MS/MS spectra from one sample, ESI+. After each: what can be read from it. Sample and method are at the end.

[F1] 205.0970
91.0542:6[C7H7+ (loss of C4H6N2O2)] 115.0535:16[C9H7+ (loss of C2H6N2O2)] 116.0583:3 117.0588:14 118.0647:94[C8H8N+ (piece *c1c[nH]c2ccccc12)] 119.0678:6 130.0649:16[C9H8N+ indolylmethyl (quinolinium)] 132.0805:29[C9H10N+ (piece *Cc1c[nH]c2ccccc12)] 142.0644:22[C10H8N+ (loss of CH5NO2)] 143.0722:51[C10H9N+•] 144.0797:43[C10H10N+ (loss of CH3NO2)] 146.0596:100[C9H8NO+ (loss of C2H5NO)] 147.0631:8 155.0597:5 159.0915:14[C10H11N2+ tryptophan immonium] 160.0751:3 170.0597:18[C11H8NO+ (loss of H2O + NH3)] 188.0706:15[C11H10NO2+ (loss of NH3)]
Result: Tryptophan, C11H12N2O2, [M+H]+, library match (level 2). SMILES NC(Cc1c[nH]c2ccccc12)C(=O)O. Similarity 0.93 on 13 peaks. Elutes at 0.9 min.

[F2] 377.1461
120.0792:7 129.0999:4 172.0864:21[C10H10N3+] 173.0900:5 186.1250:4 198.0659:5[C11H8N3O+ (loss of C6H13NO5)] 200.0823:7[C11H10N3O+ (loss of C6H11NO5)] 216.0779:14 243.0873:100 244.0919:15 359.1372:5 377.1455:46[C17H21N4O6+ precursor]
Result: Tentative: Riboflavin (C17H20N4O6, [M+H]+), Cc1cc2nc3c(=O)[nH]c(=O)nc-3n(CC(O)C(O)C(O)CO)c2cc1C, or a close isomer. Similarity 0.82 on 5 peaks. Elutes at 3.3 min.

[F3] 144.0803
77.0385:2[C6H5+ (loss of C4H5N)] 89.0394:2[C7H5+ (loss of C3H5N)] 91.0532:10[C7H7+ (loss of C3H3N)] 95.0499:5 102.0465:5[C8H6+•] 103.0538:7[C8H7+ (loss of C2H3N)] 105.0443:7 115.0539:26[C9H7+ (loss of CH3N)] 116.0620:10[C9H8+•] 117.0579:14[C8H7N+•] 118.0658:4[C8H8N+ (loss of C2H2)] 126.0469:4[C10H6+•] 127.0539:10[C10H7+ (loss of NH3)] 128.0495:21[C9H6N+ (loss of CH4)] 129.0493:6 142.0652:11 144.0797:100[C10H10N+ precursor]
Result: Ion formula C10H10N+; adduct and structure open. Elutes at 1.6 min.

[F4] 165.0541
65.0383:6[C5H5+ (loss of C4H4O3)] 77.0373:9 79.0541:5[C6H7+ (loss of C3H2O3)] 91.0534:27[C7H7+ (loss of C2H2O3)] 94.0420:11[C6H6O+•] 95.0491:100[C6H7O+ (loss of C3H2O2)] 96.0504:6 103.0549:8[C8H7+ (loss of CH2O3)] 105.0449:56 107.0644:4 119.0490:35[C8H7O+ (loss of CH2O2)] 120.0552:8 122.0977:4 123.0441:37[C7H7O2+ (loss of C2H2O)] 124.0478:4 147.0445:6[C9H7O2+ (loss of H2O)] 151.0654:7
Result: Ion formula C9H9O3+; adduct and structure open. Elutes at 0.3 min.

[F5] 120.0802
77.0386:23[C6H5+ (loss of C2H5N)] 91.0541:48[C7H7+ (loss of CH3N)] 95.0491:38 102.0460:7 103.0538:100[C8H7+ (loss of NH3)] 104.0575:8 105.0444:72 106.0467:6 118.0645:8 120.0804:20[C8H10N+ precursor]
Result: Ion formula C8H10N+; adduct and structure open. Elutes at 0.5 min.

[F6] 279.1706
70.0658:11[C4H8N+] 86.0964:100[C5H12N+ (loss of C10H11NO3)] 87.0976:5 120.0804:59[C8H10N+ (loss of C7H13NO3)] 121.0848:7 127.0824:8 129.0670:5 166.0863:12[C9H12NO2+ (loss of C6H11NO)]
Result: Putatively H-Leu-Phe-OH (C15H22N2O3, [M+H]+): CC(C)CC(N)C(=O)NC(Cc1ccccc1)C(=O)O Stereochemistry is not determined. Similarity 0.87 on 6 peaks. Elutes at 3.3 min.

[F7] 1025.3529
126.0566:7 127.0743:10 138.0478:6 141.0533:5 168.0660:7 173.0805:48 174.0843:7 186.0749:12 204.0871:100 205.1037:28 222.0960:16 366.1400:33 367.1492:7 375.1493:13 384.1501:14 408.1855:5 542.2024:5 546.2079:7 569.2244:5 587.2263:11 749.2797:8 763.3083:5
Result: Unassigned. Elutes at 3.3 min.

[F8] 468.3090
86.0969:4[C5H12N+] 104.1069:21[C5H14NO+] 124.9998:8[C2H6O4P+] 184.0729:100[C5H15NO4P+] 185.0763:6 285.2432:8[C17H33O3+ (loss of C5H14NO4P)] 450.2957:5[C22H45NO6P+ (loss of H2O)] 468.3089:20[C22H47NO7P+ precursor]
Result: Level 3: LPC 14:0 | C22H46NO7P | [M+H]+. Elutes at 6.4 min.

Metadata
Source given for the study: food metagenome
Mass spectrometer: maXis
Method: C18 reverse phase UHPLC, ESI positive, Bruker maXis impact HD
Extract: ethanol-water (19:1)
Setting: solid material, frozen
Material: Squid_raw
Dataset: GFOP - Food - Beverage - Data set 1
